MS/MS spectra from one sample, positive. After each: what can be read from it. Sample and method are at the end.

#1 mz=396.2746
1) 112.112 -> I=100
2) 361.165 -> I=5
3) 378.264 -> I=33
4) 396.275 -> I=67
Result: C22H38NO5+; most likely C22H37NO5 as [M+H]+. No structure assigned. Elutes at 374 s.
Peaks:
- 396.275 C22H38NO5+ precursor
- 378.264 C22H36NO4+ (loss of H2O)
- 112.112 C7H14N+

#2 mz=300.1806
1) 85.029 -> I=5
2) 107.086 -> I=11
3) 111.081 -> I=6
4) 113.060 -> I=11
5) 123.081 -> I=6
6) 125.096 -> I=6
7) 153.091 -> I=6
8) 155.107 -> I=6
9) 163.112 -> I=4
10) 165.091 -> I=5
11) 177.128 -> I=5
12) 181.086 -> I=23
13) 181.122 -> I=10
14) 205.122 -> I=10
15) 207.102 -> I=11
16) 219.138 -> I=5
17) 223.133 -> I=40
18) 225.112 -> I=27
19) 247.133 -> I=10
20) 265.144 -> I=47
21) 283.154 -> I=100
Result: C15H26NO5+; most likely C15H22O5 as [M+NH4]+. No structure assigned. Elutes at 392 s.
Peaks:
- 283.154 C15H23O5+ (loss of NH3)
- 265.144 C15H21O4+ (loss of H2O + NH3)
- 247.133 C15H19O3+ (loss of 2 H2O + NH3)
- 225.112 C12H17O4+ (loss of C3H9NO)
- 223.133 C13H19O3+ (loss of C2H7NO2)
- 219.138 C14H19O2+ (loss of CH7NO3)
- 207.102 C12H15O3+ (loss of C3H11NO2)
- 205.122 C13H17O2+ (loss of C2H9NO3)
- 181.122 C11H17O2+
- 181.086 C10H13O3+
- 177.128 C12H17O+
- 165.091 C10H13O2+
- 163.112 C11H15O+
- 155.107 C9H15O2+
- 153.091 C9H13O2+
- 125.096 C8H13O+
- 123.081 C8H11O+
- 113.060 C6H9O2+
- 111.081 C7H11O+
- 107.086 C8H11+
- 85.029 C4H5O2+

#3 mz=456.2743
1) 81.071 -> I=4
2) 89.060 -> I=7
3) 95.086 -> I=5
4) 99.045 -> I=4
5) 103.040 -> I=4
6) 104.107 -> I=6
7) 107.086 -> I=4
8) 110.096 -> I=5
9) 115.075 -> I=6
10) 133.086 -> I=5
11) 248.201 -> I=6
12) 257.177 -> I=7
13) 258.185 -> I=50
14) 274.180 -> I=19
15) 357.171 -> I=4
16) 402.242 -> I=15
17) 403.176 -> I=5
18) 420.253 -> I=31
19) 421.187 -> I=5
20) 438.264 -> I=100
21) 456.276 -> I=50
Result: Composition C27H38NO5+; not identified further. Elutes at 369 s.
Peaks:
- 456.276 C27H38NO5+ precursor
- 438.264 C27H36NO4+ (loss of H2O)
- 420.253 C27H34NO3+ (loss of 2 H2O)
- 402.242 C24H34O5+•
- 357.171 C21H25O5+ (loss of C6H13N)
- 274.180 C17H24NO2+
- 258.185 C17H24NO+
- 248.201 C16H26NO+
- 115.075 C6H11O2+
- 110.096 C7H12N+
- 107.086 C8H11+
- 104.107 C5H14NO+
- 103.040 C4H7O3+
- 99.045 C5H7O2+
- 95.086 C7H11+
- 81.071 C6H9+

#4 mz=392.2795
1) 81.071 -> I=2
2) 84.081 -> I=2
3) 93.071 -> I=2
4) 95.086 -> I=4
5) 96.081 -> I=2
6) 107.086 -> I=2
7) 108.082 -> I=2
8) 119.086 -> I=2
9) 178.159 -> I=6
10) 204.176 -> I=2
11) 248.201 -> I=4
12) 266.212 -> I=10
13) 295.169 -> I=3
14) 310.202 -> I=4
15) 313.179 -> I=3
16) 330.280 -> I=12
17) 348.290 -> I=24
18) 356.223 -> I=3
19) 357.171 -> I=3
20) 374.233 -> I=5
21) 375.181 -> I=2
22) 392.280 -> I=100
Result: Composition C23H38NO4+; not identified further. Elutes at 393 s.
Peaks:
- 392.280 C23H38NO4+ precursor
- 348.290 C22H38NO2+ (loss of CO2)
- 330.280 C22H36NO+ (loss of CH2O3)
- 310.202 C17H28NO4+ (loss of C6H10)
- 266.212 C16H28NO2+
- 248.201 C16H26NO+
- 204.176 C14H22N+
- 178.159 C12H20N+
- 119.086 C9H11+
- 108.082 C7H10N+
- 107.086 C8H11+
- 96.081 C6H10N+
- 95.086 C7H11+
- 93.071 C7H9+
- 84.081 C5H10N+
- 81.071 C6H9+

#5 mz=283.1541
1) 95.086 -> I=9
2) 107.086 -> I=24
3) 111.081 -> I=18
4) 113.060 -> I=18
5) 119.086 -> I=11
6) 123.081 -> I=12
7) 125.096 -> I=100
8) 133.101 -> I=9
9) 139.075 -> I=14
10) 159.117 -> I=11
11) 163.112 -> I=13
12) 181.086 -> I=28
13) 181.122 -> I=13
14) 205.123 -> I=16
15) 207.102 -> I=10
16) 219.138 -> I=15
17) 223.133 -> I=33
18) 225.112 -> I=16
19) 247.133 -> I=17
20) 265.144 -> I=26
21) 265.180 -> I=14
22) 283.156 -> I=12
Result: C15H23O5+; most likely C15H22O5 as [M+H]+. No structure assigned. Elutes at 391 s.
Peaks:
- 283.156 C15H23O5+ precursor
- 265.144 C15H21O4+ (loss of H2O)
- 247.133 C15H19O3+ (loss of 2 H2O)
- 225.112 C12H17O4+ (loss of C3H6O)
- 223.133 C13H19O3+ (loss of C2H4O2)
- 219.138 C14H19O2+ (loss of CH2O2 + H2O)
- 207.102 C12H15O3+ (loss of C3H8O2)
- 205.123 C13H17O2+ (loss of C2H6O3)
- 181.122 C11H17O2+
- 181.086 C10H13O3+
- 163.112 C11H15O+
- 159.117 C12H15+
- 139.075 C8H11O2+
- 133.101 C10H13+
- 125.096 C8H13O+
- 123.081 C8H11O+
- 119.086 C9H11+
- 113.060 C6H9O2+
- 111.081 C7H11O+
- 107.086 C8H11+
- 95.086 C7H11+

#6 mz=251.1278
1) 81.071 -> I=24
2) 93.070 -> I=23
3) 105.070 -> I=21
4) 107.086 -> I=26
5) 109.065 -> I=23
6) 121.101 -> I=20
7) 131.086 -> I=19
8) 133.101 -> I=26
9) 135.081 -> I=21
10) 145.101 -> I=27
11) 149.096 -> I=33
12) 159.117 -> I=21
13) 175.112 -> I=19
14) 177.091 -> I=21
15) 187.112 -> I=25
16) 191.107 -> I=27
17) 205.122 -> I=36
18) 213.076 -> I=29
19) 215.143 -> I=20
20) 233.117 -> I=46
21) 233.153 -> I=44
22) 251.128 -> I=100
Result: C14H19O4+; most likely C14H18O4 as [M+H]+. No structure assigned. Elutes at 375 s.
Peaks:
- 251.128 C14H19O4+ precursor
- 233.117 C14H17O3+ (loss of H2O)
- 205.122 C13H17O2+ (loss of CH2O2)
- 191.107 C12H15O2+ (loss of C2H4O2)
- 187.112 C13H15O+ (loss of CH2O2 + H2O)
- 177.091 C11H13O2+ (loss of C3H6O2)
- 175.112 C12H15O+ (loss of C2H4O3)
- 159.117 C12H15+ (loss of C2H4O4)
- 149.096 C10H13O+
- 145.101 C11H13+
- 135.081 C9H11O+
- 133.101 C10H13+
- 131.086 C10H11+
- 121.101 C9H13+
- 109.065 C7H9O+
- 107.086 C8H11+
- 105.070 C8H9+
- 93.070 C7H9+
- 81.071 C6H9+

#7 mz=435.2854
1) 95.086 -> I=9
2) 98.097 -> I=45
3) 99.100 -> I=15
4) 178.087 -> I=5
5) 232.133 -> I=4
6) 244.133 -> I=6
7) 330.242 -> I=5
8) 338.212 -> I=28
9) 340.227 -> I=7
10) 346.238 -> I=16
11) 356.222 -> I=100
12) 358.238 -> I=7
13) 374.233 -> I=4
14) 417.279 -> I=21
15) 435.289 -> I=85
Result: Composition C24H39N2O5+; not identified further. Elutes at 343 s.
Peaks:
- 435.289 C24H39N2O5+ precursor
- 374.233 C22H32NO4+ (loss of C2H7NO)
- 358.238 C22H32NO3+ (loss of C2H7NO2)
- 356.222 C22H30NO3+ (loss of C2H9NO2)
- 346.238 C21H32NO3+ (loss of C3H7NO2)
- 340.227 C22H30NO2+ (loss of C2H9NO3)
- 338.212 C22H28NO2+ (loss of C2H11NO3)
- 244.133 C15H18NO2+
- 232.133 C14H18NO2+
- 178.087 C10H12NO2+
- 98.097 C6H12N+
- 95.086 C7H11+

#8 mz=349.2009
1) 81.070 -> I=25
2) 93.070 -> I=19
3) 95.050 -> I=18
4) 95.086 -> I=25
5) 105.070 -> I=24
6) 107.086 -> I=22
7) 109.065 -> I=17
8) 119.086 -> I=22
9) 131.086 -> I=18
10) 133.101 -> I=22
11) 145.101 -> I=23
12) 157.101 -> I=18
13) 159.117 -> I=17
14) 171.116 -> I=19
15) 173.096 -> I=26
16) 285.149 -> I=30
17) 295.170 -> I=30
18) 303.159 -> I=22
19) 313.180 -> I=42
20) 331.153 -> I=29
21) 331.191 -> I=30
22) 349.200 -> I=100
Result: Composition C20H29O5+; not identified further. Elutes at 402 s.
Peaks:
- 349.200 C20H29O5+ precursor
- 331.191 C20H27O4+ (loss of H2O)
- 313.180 C20H25O3+ (loss of 2 H2O)
- 303.159 C18H23O4+ (loss of C2H6O)
- 295.170 C20H23O2+ (loss of 3 H2O)
- 285.149 C18H21O3+ (loss of C2H8O2)
- 173.096 C12H13O+
- 171.116 C13H15+
- 159.117 C12H15+
- 157.101 C12H13+
- 145.101 C11H13+
- 133.101 C10H13+
- 131.086 C10H11+
- 119.086 C9H11+
- 109.065 C7H9O+
- 107.086 C8H11+
- 105.070 C8H9+
- 95.086 C7H11+
- 95.050 C6H7O+
- 93.070 C7H9+
- 81.070 C6H9+

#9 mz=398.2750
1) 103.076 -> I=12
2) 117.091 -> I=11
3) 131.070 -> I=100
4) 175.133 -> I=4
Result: C18H40NO8+; most likely C18H36O8 as [M+NH4]+. No structure assigned. Elutes at 378 s.
Peaks:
- 175.133 C9H19O3+
- 131.070 C6H11O3+
- 117.091 C6H13O2+
- 103.076 C5H11O2+
Structure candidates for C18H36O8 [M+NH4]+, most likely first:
- CC(O)COC(C)COC(C)COC(C)COC(C)COC(C)C(=O)O (in silico) (14%)
- CC(O)COC(C)COC(C)COC(C)C(=O)OC(C)COC(C)CO (5%)
- not listed (81%)

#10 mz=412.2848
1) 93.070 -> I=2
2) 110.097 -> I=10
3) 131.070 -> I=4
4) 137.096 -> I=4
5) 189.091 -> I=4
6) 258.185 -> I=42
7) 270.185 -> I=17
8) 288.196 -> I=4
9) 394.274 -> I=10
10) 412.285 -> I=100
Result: Composition C26H38NO3+; not identified further. Elutes at 401 s.
Peaks:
- 412.285 C26H38NO3+ precursor
- 394.274 C26H36NO2+ (loss of H2O)
- 288.196 C18H26NO2+
- 270.185 C18H24NO+
- 258.185 C17H24NO+
- 189.091 C12H13O2+
- 137.096 C9H13O+
- 131.070 C6H11O3+
- 110.097 C7H12N+
- 93.070 C7H9+

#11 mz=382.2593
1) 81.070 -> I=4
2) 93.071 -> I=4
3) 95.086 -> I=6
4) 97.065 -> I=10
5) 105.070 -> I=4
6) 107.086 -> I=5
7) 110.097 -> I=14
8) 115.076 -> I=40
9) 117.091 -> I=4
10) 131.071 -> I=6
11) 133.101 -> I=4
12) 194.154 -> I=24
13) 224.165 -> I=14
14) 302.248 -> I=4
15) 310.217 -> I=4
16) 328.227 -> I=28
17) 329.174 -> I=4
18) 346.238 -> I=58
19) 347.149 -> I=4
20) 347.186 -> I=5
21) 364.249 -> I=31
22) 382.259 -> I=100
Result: Best ion formula, uncertain: C21H36NO5+. Elutes at 395 s.
Peaks:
- 382.259 C21H36NO5+ precursor
- 364.249 C21H34NO4+ (loss of H2O)
- 346.238 C21H32NO3+ (loss of 2 H2O)
- 328.227 C21H30NO2+ (loss of 3 H2O)
- 310.217 C21H28NO+ (loss of H8O4)
- 302.248 C20H32NO+ (loss of CH4O4)
- 224.165 C13H22NO2+
- 194.154 C12H20NO+
- 133.101 C10H13+
- 131.071 C6H11O3+
- 117.091 C6H13O2+
- 115.076 C6H11O2+
- 110.097 C7H12N+
- 107.086 C8H11+
- 105.070 C8H9+
- 97.065 C6H9O+
- 95.086 C7H11+
- 93.071 C7H9+
- 81.070 C6H9+

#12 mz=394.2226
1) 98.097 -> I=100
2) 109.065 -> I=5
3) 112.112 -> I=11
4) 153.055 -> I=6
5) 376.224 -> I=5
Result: Composition C21H32NO6+; not identified further. Elutes at 341 s.
Peaks:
- 153.055 C8H9O3+
- 112.112 C7H14N+
- 109.065 C7H9O+
- 98.097 C6H12N+

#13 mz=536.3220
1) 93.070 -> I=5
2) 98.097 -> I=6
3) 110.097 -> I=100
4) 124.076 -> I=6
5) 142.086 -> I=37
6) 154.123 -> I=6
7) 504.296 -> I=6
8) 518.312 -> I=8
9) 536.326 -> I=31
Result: The ion is best explained as C29H46NO8+. Elutes at 394 s.
Peaks:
- 536.326 C29H46NO8+ precursor
- 518.312 C29H44NO7+ (loss of H2O)
- 504.296 C28H42NO7+ (loss of CH4O)
- 154.123 C9H16NO+
- 142.086 C7H12NO2+
- 124.076 C7H10NO+
- 110.097 C7H12N+
- 98.097 C6H12N+
- 93.070 C7H9+

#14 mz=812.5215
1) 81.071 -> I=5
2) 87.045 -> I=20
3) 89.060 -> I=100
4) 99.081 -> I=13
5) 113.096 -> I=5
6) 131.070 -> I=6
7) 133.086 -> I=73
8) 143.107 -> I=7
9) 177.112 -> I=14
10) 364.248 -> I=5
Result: C36H78NO18+; most likely C36H74O18 as [M+NH4]+. No structure assigned. Elutes at 355 s.
Peaks:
- 364.248 C21H34NO4+
- 177.112 C8H17O4+
- 143.107 C8H15O2+
- 133.086 C6H13O3+
- 131.070 C6H11O3+
- 113.096 C7H13O+
- 99.081 C6H11O+
- 89.060 C4H9O2+
- 87.045 C4H7O2+
- 81.071 C6H9+
Structure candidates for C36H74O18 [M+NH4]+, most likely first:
- CCC(COCCOCCOCCOCCOCCO)(COCCOCCOCCOCCOCCO)COCCOCCOCCOCCOCCO (30%)
- CCC(COCCOCCOCCOCCO)(COCCOCCOCCOCCO)COCCOCCOCCOCCOCCOCCOCCO (in silico) (5%)
- CCC(CO)(COCCOCCOCCOCCOCCOCCOCCO)COCCOCCOCCOCCOCCOCCOCCOCCO (in silico) (4%)
- not listed (61%)

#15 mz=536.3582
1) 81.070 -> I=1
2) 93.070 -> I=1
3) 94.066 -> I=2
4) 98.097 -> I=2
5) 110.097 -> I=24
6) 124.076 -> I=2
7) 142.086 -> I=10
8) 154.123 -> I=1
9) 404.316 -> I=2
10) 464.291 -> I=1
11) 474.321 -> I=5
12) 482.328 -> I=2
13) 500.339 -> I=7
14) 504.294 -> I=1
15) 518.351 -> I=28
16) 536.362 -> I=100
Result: Best ion formula, uncertain: C30H50NO7+. Elutes at 397 s.
Peaks:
- 536.362 C30H50NO7+ precursor
- 518.351 C30H48NO6+ (loss of H2O)
- 500.339 C30H46NO5+ (loss of 2 H2O)
- 482.328 C30H44NO4+ (loss of 3 H2O)
- 474.321 C28H44NO5+ (loss of C2H6O2)
- 404.316 C25H42NO3+
- 154.123 C9H16NO+
- 142.086 C7H12NO2+
- 124.076 C7H10NO+
- 110.097 C7H12N+
- 98.097 C6H12N+
- 94.066 C6H8N+
- 93.070 C7H9+
- 81.070 C6H9+

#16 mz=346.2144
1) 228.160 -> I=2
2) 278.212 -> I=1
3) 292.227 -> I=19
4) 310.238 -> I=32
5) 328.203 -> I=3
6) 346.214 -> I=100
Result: No annotation. Elutes at 360 s.

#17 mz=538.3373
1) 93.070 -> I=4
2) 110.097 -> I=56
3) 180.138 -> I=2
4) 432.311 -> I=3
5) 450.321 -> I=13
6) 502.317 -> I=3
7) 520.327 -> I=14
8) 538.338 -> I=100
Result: Composition C29H48NO8+; not identified further. Elutes at 369 s.
Peaks:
- 538.338 C29H48NO8+ precursor
- 520.327 C29H46NO7+ (loss of H2O)
- 502.317 C29H44NO6+ (loss of 2 H2O)
- 450.321 C26H44NO5+ (loss of C3H4O3)
- 432.311 C26H42NO4+
- 180.138 C11H18NO+
- 110.097 C7H12N+
- 93.070 C7H9+

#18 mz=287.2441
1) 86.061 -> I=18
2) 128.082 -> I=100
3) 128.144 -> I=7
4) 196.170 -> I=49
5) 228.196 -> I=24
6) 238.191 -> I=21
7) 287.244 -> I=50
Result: C14H31N4O2+; most likely C14H30N4O2 as [M+H]+. No structure assigned. Elutes at 348 s.
Peaks:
- 287.244 C14H31N4O2+ precursor
- 238.191 C13H24N3O+ (loss of CH7NO)
- 228.196 C13H26NO2+ (loss of CH5N3)
- 196.170 C12H22NO+ (loss of C2H9N3O)
- 128.144 C8H18N+
- 128.082 C5H10N3O+
- 86.061 C4H8NO+

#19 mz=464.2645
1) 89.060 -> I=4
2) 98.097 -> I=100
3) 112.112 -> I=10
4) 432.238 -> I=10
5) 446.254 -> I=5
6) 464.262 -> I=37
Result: Composition C25H38NO7+; not identified further. Elutes at 367 s.
Peaks:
- 464.262 C25H38NO7+ precursor
- 446.254 C25H36NO6+ (loss of H2O)
- 432.238 C24H34NO6+ (loss of CH4O)
- 112.112 C7H14N+
- 98.097 C6H12N+

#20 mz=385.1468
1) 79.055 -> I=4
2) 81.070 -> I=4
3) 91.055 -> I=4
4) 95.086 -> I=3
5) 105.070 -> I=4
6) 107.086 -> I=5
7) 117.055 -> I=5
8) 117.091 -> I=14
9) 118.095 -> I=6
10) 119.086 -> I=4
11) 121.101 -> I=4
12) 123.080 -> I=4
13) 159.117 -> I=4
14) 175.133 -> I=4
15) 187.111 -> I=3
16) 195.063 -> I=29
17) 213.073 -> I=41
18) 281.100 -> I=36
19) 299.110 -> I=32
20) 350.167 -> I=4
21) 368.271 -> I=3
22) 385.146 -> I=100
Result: C16H26NaO9+; most likely C16H26O9 as [M+Na]+. No structure assigned. Elutes at 368 s.
Peaks:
- 385.146 C16H26NaO9+ precursor
- 299.110 C12H20NaO7+ (loss of C4H6O2)
- 281.100 C12H18NaO6+
- 213.073 C8H14NaO5+
- 195.063 C8H12NaO4+
- 175.133 C9H19O3+
- 159.117 C12H15+
- 123.080 C8H11O+
- 121.101 C9H13+
- 119.086 C9H11+
- 117.091 C6H13O2+
- 117.055 C5H9O3+
- 107.086 C8H11+
- 105.070 C8H9+
- 95.086 C7H11+
- 91.055 C7H7+
- 81.070 C6H9+
- 79.055 C6H7+
Structure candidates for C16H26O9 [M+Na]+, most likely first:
- CC(O)CC(=O)OC(C)CC(=O)OC(C)CC(=O)OC(C)CC(=O)O (46%)
- CCC(O)C(=O)OC(CC)C(=O)OC(CC)C(=O)OC(CC)C(=O)O (4%)
- not listed (50%)

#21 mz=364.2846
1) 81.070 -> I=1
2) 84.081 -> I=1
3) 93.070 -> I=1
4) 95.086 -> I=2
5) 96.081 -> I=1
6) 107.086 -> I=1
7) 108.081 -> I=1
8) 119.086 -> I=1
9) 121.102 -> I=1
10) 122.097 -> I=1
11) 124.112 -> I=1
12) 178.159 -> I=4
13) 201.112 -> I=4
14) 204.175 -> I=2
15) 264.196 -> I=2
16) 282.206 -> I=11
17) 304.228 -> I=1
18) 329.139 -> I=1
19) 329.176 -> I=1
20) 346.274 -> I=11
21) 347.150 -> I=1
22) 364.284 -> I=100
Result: Composition C22H38NO3+; not identified further. Elutes at 400 s.
Peaks:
- 364.284 C22H38NO3+ precursor
- 346.274 C22H36NO2+ (loss of H2O)
- 304.228 C19H30NO2+ (loss of C3H8O)
- 282.206 C16H28NO3+ (loss of C6H10)
- 264.196 C16H26NO2+
- 204.175 C14H22N+
- 178.159 C12H20N+
- 124.112 C8H14N+
- 122.097 C8H12N+
- 121.102 C9H13+
- 119.086 C9H11+
- 108.081 C7H10N+
- 107.086 C8H11+
- 96.081 C6H10N+
- 95.086 C7H11+
- 93.070 C7H9+
- 84.081 C5H10N+
- 81.070 C6H9+

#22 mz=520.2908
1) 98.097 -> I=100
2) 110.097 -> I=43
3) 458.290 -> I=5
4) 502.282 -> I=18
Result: Best ion formula, uncertain: C28H42NO8+. This ion alone may not settle the call. Elutes at 396 s.
Peaks:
- 502.282 C28H40NO7+ (loss of H2O)
- 458.290 C27H40NO5+ (loss of CH2O3)
- 110.097 C7H12N+
- 98.097 C6H12N+

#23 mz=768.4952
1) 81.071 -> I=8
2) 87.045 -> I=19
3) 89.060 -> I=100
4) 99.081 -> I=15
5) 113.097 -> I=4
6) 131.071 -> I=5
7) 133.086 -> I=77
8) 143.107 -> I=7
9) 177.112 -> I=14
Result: C34H74NO17+; most likely C34H70O17 as [M+NH4]+. No structure assigned. Class: Organooxygen compounds. Elutes at 350 s.
Peaks:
- 177.112 C8H17O4+
- 143.107 C8H15O2+
- 133.086 C6H13O3+
- 131.071 C6H11O3+
- 113.097 C7H13O+
- 99.081 C6H11O+
- 89.060 C4H9O2+
- 87.045 C4H7O2+
- 81.071 C6H9+
Structure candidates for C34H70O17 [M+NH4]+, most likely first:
- CCC(CO)(COCCOCCOCCOCCOCCOCCOCCO)COCCOCCOCCOCCOCCOCCOCCO (in silico) (7%)
- CCC(COCCOCCOCCOCCO)(COCCOCCOCCOCCOCCO)COCCOCCOCCOCCOCCO (in silico) (4%)
- not listed (89%)

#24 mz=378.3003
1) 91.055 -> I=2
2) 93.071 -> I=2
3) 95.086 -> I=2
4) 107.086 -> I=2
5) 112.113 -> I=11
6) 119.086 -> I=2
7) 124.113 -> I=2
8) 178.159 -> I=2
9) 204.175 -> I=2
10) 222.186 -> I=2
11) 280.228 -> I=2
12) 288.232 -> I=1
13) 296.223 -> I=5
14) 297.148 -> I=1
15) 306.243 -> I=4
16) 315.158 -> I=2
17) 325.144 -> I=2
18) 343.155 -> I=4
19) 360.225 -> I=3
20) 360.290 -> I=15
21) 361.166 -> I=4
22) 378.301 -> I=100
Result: Composition C23H40NO3+; not identified further. Elutes at 372 s.
Peaks:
- 378.301 C23H40NO3+ precursor
- 360.290 C23H38NO2+ (loss of H2O)
- 306.243 C19H32NO2+ (loss of C4H8O)
- 296.223 C17H30NO3+ (loss of C6H10)
- 288.232 C19H30NO+ (loss of C4H10O2)
- 280.228 C17H30NO2+ (loss of C6H10O)
- 222.186 C14H24NO+
- 204.175 C14H22N+
- 178.159 C12H20N+
- 124.113 C8H14N+
- 119.086 C9H11+
- 112.113 C7H14N+
- 107.086 C8H11+
- 95.086 C7H11+
- 93.071 C7H9+
- 91.055 C7H7+

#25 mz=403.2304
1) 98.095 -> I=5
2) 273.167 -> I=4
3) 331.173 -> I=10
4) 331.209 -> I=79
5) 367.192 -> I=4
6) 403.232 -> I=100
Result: C18H36NaO8+; most likely C18H36O8 as [M+Na]+. No structure assigned. Class: Carboxylic acids and derivatives. Elutes at 371 s.
Peaks:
- 403.232 C18H36NaO8+ precursor
- 331.209 C15H32NaO6+ (loss of C3H4O2)
- 331.173 C14H28NaO7+ (loss of C4H8O)
- 273.167 C12H26NaO5+
Structure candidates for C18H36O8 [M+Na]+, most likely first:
- CCC(C)COCCOCCOCCOCCOCCOCCC(=O)O (27%)
- CCCCCOCCOCCOCCOCCOCCOCCC(=O)O (22%)
- CC(O)COC(C)COC(C)COC(C)COC(C)COCCC(=O)O (5%)
- not listed (46%)

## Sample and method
Source given for the study: environmental samples
MS platform: Q Exactive
Preparation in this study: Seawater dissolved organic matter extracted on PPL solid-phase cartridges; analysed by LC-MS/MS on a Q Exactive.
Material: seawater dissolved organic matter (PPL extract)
Setting: coastal survey (SMART)
Extract: PPL solid phase extraction
Title: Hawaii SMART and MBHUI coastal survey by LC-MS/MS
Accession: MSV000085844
